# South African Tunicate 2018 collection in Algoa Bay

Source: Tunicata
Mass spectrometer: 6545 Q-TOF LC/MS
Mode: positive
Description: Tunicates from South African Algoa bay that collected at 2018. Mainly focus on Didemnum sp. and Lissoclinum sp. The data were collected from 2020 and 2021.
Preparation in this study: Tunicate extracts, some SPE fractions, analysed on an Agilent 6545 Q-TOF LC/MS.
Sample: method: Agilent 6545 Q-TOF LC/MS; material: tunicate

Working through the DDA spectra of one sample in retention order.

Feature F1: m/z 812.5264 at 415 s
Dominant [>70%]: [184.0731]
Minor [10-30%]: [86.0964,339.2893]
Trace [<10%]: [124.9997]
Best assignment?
Level 4: C47H75NO8P+.
Peak assignments: 86.0964: C5H12N+; 124.9997: C2H6O4P+; 339.2893: C21H39O3+

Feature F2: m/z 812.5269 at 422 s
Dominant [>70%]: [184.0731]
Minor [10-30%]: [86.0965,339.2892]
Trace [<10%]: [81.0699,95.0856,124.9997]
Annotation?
Not annotated.

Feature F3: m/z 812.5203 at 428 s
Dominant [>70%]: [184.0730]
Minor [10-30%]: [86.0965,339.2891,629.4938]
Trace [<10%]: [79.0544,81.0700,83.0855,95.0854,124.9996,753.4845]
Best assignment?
Formula only (level 4): ion C47H75NO8P+; adduct uncertain.
Peak assignments: 79.0544: C6H7+; 81.0700: C6H9+; 83.0855: C6H11+; 86.0965: C5H12N+; 95.0854: C7H11+; 124.9996: C2H6O4P+; 339.2891: C21H39O3+; 753.4845: C45H70O7P+ (C2H5NO lost)

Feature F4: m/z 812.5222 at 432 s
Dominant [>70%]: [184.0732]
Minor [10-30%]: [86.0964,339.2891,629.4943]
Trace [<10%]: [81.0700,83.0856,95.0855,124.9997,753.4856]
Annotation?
Formula only (level 4): ion C47H75NO8P+; adduct uncertain.
Peak assignments: 81.0700: C6H9+; 83.0856: C6H11+; 86.0964: C5H12N+; 95.0855: C7H11+; 124.9997: C2H6O4P+; 339.2891: C21H39O3+; 753.4856: C45H70O7P+ (C2H5NO lost)

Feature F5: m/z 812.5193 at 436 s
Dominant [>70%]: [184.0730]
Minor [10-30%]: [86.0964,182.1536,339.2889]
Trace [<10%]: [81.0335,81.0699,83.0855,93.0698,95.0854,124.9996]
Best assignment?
Formula only (level 4): ion C47H75NO8P+; adduct uncertain.
Peak assignments: 81.0335: C5H5O+; 81.0699: C6H9+; 83.0855: C6H11+; 86.0964: C5H12N+; 93.0698: C7H9+; 95.0854: C7H11+; 124.9996: C2H6O4P+; 182.1536: C11H20NO+; 339.2889: C21H39O3+

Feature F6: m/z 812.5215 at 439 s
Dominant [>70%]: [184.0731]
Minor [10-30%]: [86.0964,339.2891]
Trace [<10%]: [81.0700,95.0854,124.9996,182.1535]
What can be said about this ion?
Formula only (level 4): ion C47H75NO8P+; adduct uncertain.
Peak assignments: 81.0700: C6H9+; 86.0964: C5H12N+; 95.0854: C7H11+; 124.9996: C2H6O4P+; 182.1535: C11H20NO+; 339.2891: C21H39O3+

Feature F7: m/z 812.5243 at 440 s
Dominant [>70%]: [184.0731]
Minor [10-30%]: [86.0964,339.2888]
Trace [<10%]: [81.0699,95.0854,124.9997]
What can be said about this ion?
Formula only (level 4): ion C47H75NO8P+; adduct uncertain.
Peak assignments: 81.0699: C6H9+; 86.0964: C5H12N+; 95.0854: C7H11+; 124.9997: C2H6O4P+; 339.2888: C21H39O3+

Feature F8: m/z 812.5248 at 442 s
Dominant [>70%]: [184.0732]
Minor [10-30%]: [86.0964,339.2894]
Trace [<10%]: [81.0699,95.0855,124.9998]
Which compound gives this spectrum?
Level 4: C47H75NO8P+.
Peak assignments: 81.0699: C6H9+; 86.0964: C5H12N+; 95.0855: C7H11+; 124.9998: C2H6O4P+; 339.2894: C21H39O3+

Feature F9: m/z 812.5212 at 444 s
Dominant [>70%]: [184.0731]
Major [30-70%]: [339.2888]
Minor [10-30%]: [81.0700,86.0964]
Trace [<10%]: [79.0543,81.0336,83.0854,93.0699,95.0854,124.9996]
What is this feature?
Formula only (level 4): ion C47H75NO8P+; adduct uncertain.
Peak assignments: 79.0543: C6H7+; 81.0336: C5H5O+; 81.0700: C6H9+; 83.0854: C6H11+; 86.0964: C5H12N+; 93.0699: C7H9+; 95.0854: C7H11+; 124.9996: C2H6O4P+; 339.2888: C21H39O3+

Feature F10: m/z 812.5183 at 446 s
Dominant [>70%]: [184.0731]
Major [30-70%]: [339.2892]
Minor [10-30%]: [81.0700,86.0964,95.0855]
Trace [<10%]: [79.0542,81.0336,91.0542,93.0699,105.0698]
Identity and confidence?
The ion is best explained as C47H75NO8P+.
Peak assignments: 79.0542: C6H7+; 81.0336: C5H5O+; 81.0700: C6H9+; 86.0964: C5H12N+; 91.0542: C7H7+; 93.0699: C7H9+; 95.0855: C7H11+; 105.0698: C8H9+; 339.2892: C21H39O3+

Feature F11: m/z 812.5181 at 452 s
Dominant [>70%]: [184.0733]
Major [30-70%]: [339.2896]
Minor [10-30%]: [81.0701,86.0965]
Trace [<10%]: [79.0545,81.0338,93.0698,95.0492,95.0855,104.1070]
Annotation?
Precursor ion composition C47H75NO8P+; no structure assigned.
Peak assignments: 79.0545: C6H7+; 81.0338: C5H5O+; 81.0701: C6H9+; 86.0965: C5H12N+; 93.0698: C7H9+; 95.0492: C6H7O+; 95.0855: C7H11+; 104.1070: C5H14NO+; 339.2896: C21H39O3+

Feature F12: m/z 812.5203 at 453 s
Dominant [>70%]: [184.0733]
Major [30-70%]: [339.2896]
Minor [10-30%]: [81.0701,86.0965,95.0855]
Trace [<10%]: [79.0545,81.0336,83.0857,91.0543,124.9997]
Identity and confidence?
The ion is best explained as C47H75NO8P+.
Peak assignments: 79.0545: C6H7+; 81.0336: C5H5O+; 81.0701: C6H9+; 83.0857: C6H11+; 86.0965: C5H12N+; 91.0543: C7H7+; 95.0855: C7H11+; 124.9997: C2H6O4P+; 339.2896: C21H39O3+

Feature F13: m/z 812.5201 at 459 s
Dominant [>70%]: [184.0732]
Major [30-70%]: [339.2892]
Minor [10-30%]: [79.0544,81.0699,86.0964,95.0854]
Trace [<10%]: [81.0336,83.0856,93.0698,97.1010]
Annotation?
Precursor ion composition C47H75NO8P+; no structure assigned.
Peak assignments: 79.0544: C6H7+; 81.0336: C5H5O+; 81.0699: C6H9+; 83.0856: C6H11+; 86.0964: C5H12N+; 93.0698: C7H9+; 95.0854: C7H11+; 97.1010: C7H13+; 339.2892: C21H39O3+

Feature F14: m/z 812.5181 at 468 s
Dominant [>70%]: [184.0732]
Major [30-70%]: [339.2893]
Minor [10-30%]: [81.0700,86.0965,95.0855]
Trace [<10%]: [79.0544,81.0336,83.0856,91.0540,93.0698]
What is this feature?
Formula only (level 4): ion C47H75NO8P+; adduct uncertain.
Peak assignments: 79.0544: C6H7+; 81.0336: C5H5O+; 81.0700: C6H9+; 83.0856: C6H11+; 86.0965: C5H12N+; 91.0540: C7H7+; 93.0698: C7H9+; 95.0855: C7H11+; 339.2893: C21H39O3+

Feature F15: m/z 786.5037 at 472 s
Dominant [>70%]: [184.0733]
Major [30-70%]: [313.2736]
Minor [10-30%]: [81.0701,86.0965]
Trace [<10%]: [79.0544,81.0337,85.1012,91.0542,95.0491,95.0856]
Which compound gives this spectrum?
Formula only (level 4): ion C45H73NO8P+; adduct uncertain.
Peak assignments: 79.0544: C6H7+; 81.0337: C5H5O+; 81.0701: C6H9+; 85.1012: C6H13+; 86.0965: C5H12N+; 91.0542: C7H7+; 95.0491: C6H7O+; 95.0856: C7H11+; 313.2736: C19H37O3+

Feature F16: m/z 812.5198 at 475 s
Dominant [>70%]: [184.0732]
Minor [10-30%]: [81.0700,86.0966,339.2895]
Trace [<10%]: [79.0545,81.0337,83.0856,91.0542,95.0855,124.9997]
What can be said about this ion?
Precursor ion composition C47H75NO8P+; no structure assigned.
Peak assignments: 79.0545: C6H7+; 81.0337: C5H5O+; 81.0700: C6H9+; 83.0856: C6H11+; 86.0966: C5H12N+; 91.0542: C7H7+; 95.0855: C7H11+; 124.9997: C2H6O4P+; 339.2895: C21H39O3+

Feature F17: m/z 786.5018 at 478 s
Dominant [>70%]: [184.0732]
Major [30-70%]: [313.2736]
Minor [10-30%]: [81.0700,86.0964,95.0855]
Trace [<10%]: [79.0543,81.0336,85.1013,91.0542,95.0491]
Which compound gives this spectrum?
The ion is best explained as C45H73NO8P+.
Peak assignments: 79.0543: C6H7+; 81.0336: C5H5O+; 81.0700: C6H9+; 85.1013: C6H13+; 86.0964: C5H12N+; 91.0542: C7H7+; 95.0491: C6H7O+; 95.0855: C7H11+; 313.2736: C19H37O3+

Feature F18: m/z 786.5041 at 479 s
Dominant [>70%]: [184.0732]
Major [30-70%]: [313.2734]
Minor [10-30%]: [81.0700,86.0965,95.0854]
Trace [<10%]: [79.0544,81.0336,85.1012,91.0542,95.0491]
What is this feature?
Formula only (level 4): ion C45H73NO8P+; adduct uncertain.
Peak assignments: 79.0544: C6H7+; 81.0336: C5H5O+; 81.0700: C6H9+; 85.1012: C6H13+; 86.0965: C5H12N+; 91.0542: C7H7+; 95.0491: C6H7O+; 95.0854: C7H11+; 313.2734: C19H37O3+

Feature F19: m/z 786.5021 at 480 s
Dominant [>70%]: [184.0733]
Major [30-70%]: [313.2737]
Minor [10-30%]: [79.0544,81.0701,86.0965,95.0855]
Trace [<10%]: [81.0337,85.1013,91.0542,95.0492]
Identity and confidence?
The ion is best explained as C45H73NO8P+.
Peak assignments: 79.0544: C6H7+; 81.0337: C5H5O+; 81.0701: C6H9+; 85.1013: C6H13+; 86.0965: C5H12N+; 91.0542: C7H7+; 95.0492: C6H7O+; 95.0855: C7H11+; 313.2737: C19H37O3+

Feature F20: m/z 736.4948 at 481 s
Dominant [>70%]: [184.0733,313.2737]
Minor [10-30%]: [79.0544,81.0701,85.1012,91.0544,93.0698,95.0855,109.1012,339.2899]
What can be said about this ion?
Precursor ion composition C41H71NO8P+; no structure assigned.
Peak assignments: 79.0544: C6H7+; 81.0701: C6H9+; 85.1012: C6H13+; 91.0544: C7H7+; 93.0698: C7H9+; 95.0855: C7H11+; 109.1012: C8H13+; 313.2737: C19H37O3+; 339.2899: C21H39O3+

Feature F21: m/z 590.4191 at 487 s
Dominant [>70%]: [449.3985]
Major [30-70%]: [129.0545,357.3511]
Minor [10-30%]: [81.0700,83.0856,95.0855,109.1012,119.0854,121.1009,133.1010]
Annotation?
Ion formula C31H61NO7P+; adduct and structure open. Class: Glycerophospholipids. Confidence 0.99.
Peak assignments: 81.0700: C6H9+; 83.0856: C6H11+; 95.0855: C7H11+; 109.1012: C8H13+; 119.0854: C9H11+; 121.1009: C9H13+; 129.0545: C6H9O3+; 133.1010: C10H13+; 357.3511: C26H45+; 449.3985: C29H53O3+

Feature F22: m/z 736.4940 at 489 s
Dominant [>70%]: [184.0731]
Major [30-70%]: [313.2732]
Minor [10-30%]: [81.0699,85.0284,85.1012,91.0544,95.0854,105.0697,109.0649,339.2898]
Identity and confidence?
The ion is best explained as C41H71NO8P+.
Peak assignments: 81.0699: C6H9+; 85.0284: C4H5O2+; 85.1012: C6H13+; 91.0544: C7H7+; 95.0854: C7H11+; 105.0697: C8H9+; 109.0649: C7H9O+; 313.2732: C19H37O3+; 339.2898: C21H39O3+

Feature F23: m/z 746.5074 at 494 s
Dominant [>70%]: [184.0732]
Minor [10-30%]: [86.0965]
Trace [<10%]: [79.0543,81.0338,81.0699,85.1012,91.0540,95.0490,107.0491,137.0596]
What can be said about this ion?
Precursor ion composition C43H73NO7P+; no structure assigned.
Peak assignments: 79.0543: C6H7+; 81.0338: C5H5O+; 81.0699: C6H9+; 85.1012: C6H13+; 86.0965: C5H12N+; 91.0540: C7H7+; 95.0490: C6H7O+; 107.0491: C7H7O+; 137.0596: C8H9O2+

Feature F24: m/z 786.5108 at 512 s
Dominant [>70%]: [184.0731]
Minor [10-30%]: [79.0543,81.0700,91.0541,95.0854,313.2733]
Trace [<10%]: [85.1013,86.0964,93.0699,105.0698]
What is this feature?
Precursor ion composition C45H73NO8P+; no structure assigned.
Peak assignments: 79.0543: C6H7+; 81.0700: C6H9+; 85.1013: C6H13+; 86.0964: C5H12N+; 91.0541: C7H7+; 93.0699: C7H9+; 95.0854: C7H11+; 105.0698: C8H9+; 313.2733: C19H37O3+

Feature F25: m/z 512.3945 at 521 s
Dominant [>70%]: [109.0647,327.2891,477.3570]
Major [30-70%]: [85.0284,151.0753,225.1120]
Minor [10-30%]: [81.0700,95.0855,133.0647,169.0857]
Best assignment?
[M+H]+ of CAR 22:2;O2, C29H53NO6 (rule-based lipid annotation).
Peak assignments: 81.0700: C6H9+; 85.0284: C4H5O2+; 95.0855: C7H11+; 109.0647: C7H9O+; 133.0647: C9H9O+; 151.0753: C9H11O2+; 169.0857: C9H13O3+; 225.1120: C12H17O4+; 327.2891: C20H39O3+; 477.3570: C29H49O5+ (H2O + NH3 lost)

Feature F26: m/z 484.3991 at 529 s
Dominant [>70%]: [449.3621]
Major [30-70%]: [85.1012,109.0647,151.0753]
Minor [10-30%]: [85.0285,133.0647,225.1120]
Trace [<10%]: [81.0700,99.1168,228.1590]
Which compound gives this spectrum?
Likely formula C28H50O5 ([M+NH4]+, ion C28H54NO5+). Class: Glycerolipids. Confidence 0.99.
Peak assignments: 81.0700: C6H9+; 85.0285: C4H5O2+; 85.1012: C6H13+; 99.1168: C7H15+; 109.0647: C7H9O+; 133.0647: C9H9O+; 151.0753: C9H11O2+; 225.1120: C12H17O4+; 228.1590: C12H22NO3+; 449.3621: C28H49O4+ (H2O + NH3 lost)

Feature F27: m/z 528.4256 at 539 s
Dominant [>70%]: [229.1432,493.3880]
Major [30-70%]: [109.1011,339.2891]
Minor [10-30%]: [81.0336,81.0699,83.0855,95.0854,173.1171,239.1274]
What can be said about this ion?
Likely formula C30H54O6 ([M+NH4]+, ion C30H58NO6+). Class: Glycerolipids. Confidence 0.97.
Peak assignments: 81.0336: C5H5O+; 81.0699: C6H9+; 83.0855: C6H11+; 95.0854: C7H11+; 109.1011: C8H13+; 173.1171: C9H17O3+; 229.1432: C12H21O4+; 239.1274: C13H19O4+; 339.2891: C21H39O3+; 493.3880: C30H53O5+ (H2O + NH3 lost)

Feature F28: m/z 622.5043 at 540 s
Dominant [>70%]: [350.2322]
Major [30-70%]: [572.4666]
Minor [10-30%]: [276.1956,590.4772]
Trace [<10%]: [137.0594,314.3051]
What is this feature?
Ion formula C37H68NO6+; adduct and structure open. Confidence 0.93.
Peak assignments: 137.0594: C8H9O2+; 276.1956: C17H26NO2+; 314.3051: C19H40NO2+; 350.2322: C20H32NO4+; 572.4666: C36H62NO4+ (CH6O2 lost); 590.4772: C36H64NO5+ (CH4O lost)

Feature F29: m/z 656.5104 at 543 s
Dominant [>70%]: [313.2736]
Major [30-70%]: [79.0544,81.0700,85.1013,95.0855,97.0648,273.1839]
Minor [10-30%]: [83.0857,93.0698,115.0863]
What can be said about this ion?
Likely formula C37H66O8 ([M+NH4]+, ion C37H70NO8+). Class: Fatty Acyls. Confidence 0.96.
Peak assignments: 79.0544: C6H7+; 81.0700: C6H9+; 83.0857: C6H11+; 85.1013: C6H13+; 93.0698: C7H9+; 95.0855: C7H11+; 97.0648: C6H9O+; 273.1839: C18H25O2+; 313.2736: C19H37O3+
Candidates for C37H66O8 [M+NH4]+, with the chance of each: 0.10 CCCCCCCCCCCCCCCC(=O)OCC(O)COC(=O)CC=CCC1C(O)CC(O)C1C=CC(O)CCCCC; 0.07 CCCCCC(O)C=CC1C(O)CC(O)C1CC=CCC(=O)OCC(O)COC(=O)CCCCCCCCCCCCC(C)C; 0.05 Bullatalicin, CCCCCCCCCCC(O)C1CCC(C(O)CCC(O)C2CCC(CCCCCCCC(O)CC3=CC(C)OC3=O)O2)O1; 0.78 something else

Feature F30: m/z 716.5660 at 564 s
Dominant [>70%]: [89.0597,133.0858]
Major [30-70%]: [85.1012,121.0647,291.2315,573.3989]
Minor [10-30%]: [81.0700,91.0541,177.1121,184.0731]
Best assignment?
Likely formula C40H74O9 ([M+NH4]+, ion C40H78NO9+). Confidence 0.90.
Peak assignments: 81.0700: C6H9+; 85.1012: C6H13+; 91.0541: C7H7+; 121.0647: C8H9O+; 291.2315: C19H31O2+; 573.3989: C31H57O9+
Candidates for C40H74O9 [M+NH4]+, with the chance of each: 0.24 CCCCCCCCCCCCCCCCCCc1ccc(OCCOCCOCCOCCOCCOCCOCCOCCO)cc1; 0.05 CCCCCCCCCOCCOCCOCCOCCOCCOCCOCCOCCOc1ccc(CCCCCCCCC)cc1 (in silico); 0.71 something else

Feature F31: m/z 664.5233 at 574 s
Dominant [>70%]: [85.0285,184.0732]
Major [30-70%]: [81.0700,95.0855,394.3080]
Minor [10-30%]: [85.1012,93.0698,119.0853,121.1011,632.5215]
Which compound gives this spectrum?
Lipid: PC O-28:0 (C36H74NO7P, [M+H]+).
Peak assignments: 81.0700: C6H9+; 85.0285: C4H5O2+; 85.1012: C6H13+; 93.0698: C7H9+; 95.0855: C7H11+; 119.0853: C9H11+; 121.1011: C9H13+; 394.3080: C20H45NO4P+

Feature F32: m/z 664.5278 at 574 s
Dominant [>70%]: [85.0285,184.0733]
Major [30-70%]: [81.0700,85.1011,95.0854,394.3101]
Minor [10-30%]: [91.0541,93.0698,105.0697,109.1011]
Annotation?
ether phosphatidylcholine; PC O-28:0; C36H74NO7P; [M+H]+.
Peak assignments: 81.0700: C6H9+; 85.0285: C4H5O2+; 85.1011: C6H13+; 91.0541: C7H7+; 93.0698: C7H9+; 95.0854: C7H11+; 105.0697: C8H9+; 109.1011: C8H13+; 394.3101: C20H45NO4P+

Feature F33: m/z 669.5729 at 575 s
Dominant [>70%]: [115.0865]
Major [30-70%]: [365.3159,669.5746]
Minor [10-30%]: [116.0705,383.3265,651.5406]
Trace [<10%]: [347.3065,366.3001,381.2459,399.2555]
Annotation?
Likely formula C39H76N2O6 ([M+H]+, ion C39H77N2O6+). Class: Carboxylic acids and derivatives. Confidence 0.91.
Peak assignments: 115.0865: C5H11N2O+; 116.0705: C5H10NO2+; 347.3065: C22H39N2O+; 365.3159: C22H41N2O2+; 366.3001: C22H40NO3+; 383.3265: C22H43N2O3+; 651.5406: C39H73NO6+•; 669.5746: C39H77N2O6+ (precursor)
Candidates for C39H76N2O6 [M+H]+, with the chance of each: 0.06 CCCCCCCCCCCCCCCC(CC(=O)NC(CCCN)C(=O)O)OC(=O)CC(O)CCCCCCCCCCCCC (in silico); 0.04 CC(C)CCCCCCCCCCCC(O)CC(=O)OC(CCCCCCCCCCCC(C)C)CC(=O)NC(CCCN)C(=O)O (in silico); 0.90 something else

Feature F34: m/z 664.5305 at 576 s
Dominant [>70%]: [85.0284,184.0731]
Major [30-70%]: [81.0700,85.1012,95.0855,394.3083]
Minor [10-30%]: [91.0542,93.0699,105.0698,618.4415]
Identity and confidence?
ether phosphatidylcholine; PC O-28:0; C36H74NO7P; [M+H]+.
Peak assignments: 81.0700: C6H9+; 85.0284: C4H5O2+; 85.1012: C6H13+; 91.0542: C7H7+; 93.0699: C7H9+; 95.0855: C7H11+; 105.0698: C8H9+; 394.3083: C20H45NO4P+

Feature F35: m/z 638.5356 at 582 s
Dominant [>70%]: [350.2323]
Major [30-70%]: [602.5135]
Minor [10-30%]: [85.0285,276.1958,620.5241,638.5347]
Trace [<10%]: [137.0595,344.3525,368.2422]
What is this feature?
Tentative composition C38H72NO6+. Confidence 0.65.
Peak assignments: 85.0285: C4H5O2+; 137.0595: C8H9O2+; 276.1958: C17H26NO2+; 344.3525: C21H46NO2+; 350.2323: C20H32NO4+; 368.2422: C20H34NO5+; 602.5135: C38H68NO4+ (2 H2O lost); 620.5241: C38H70NO5+ (H2O lost); 638.5347: C38H72NO6+ (precursor)

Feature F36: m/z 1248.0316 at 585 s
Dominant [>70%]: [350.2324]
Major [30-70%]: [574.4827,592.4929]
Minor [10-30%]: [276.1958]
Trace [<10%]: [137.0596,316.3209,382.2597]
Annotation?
Unassigned.

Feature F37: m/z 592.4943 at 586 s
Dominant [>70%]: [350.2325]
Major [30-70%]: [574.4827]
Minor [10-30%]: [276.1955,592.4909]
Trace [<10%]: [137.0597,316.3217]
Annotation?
Formula only (level 4): ion C36H66NO5+; adduct uncertain. Possibly an in-source product of F36.
Peak assignments: 137.0597: C8H9O2+; 276.1955: C17H26NO2+; 316.3217: C19H42NO2+; 350.2325: C20H32NO4+; 574.4827: C36H64NO4+ (H2O lost); 592.4909: C36H66NO5+ (precursor)

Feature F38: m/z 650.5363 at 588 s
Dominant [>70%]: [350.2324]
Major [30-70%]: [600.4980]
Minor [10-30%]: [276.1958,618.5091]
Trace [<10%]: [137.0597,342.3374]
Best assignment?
Ion formula C39H72NO6+; adduct and structure open. Confidence 0.94.
Peak assignments: 137.0597: C8H9O2+; 276.1958: C17H26NO2+; 342.3374: C21H44NO2+; 350.2324: C20H32NO4+; 600.4980: C38H66NO4+ (CH6O2 lost); 618.5091: C38H68NO5+ (CH4O lost)
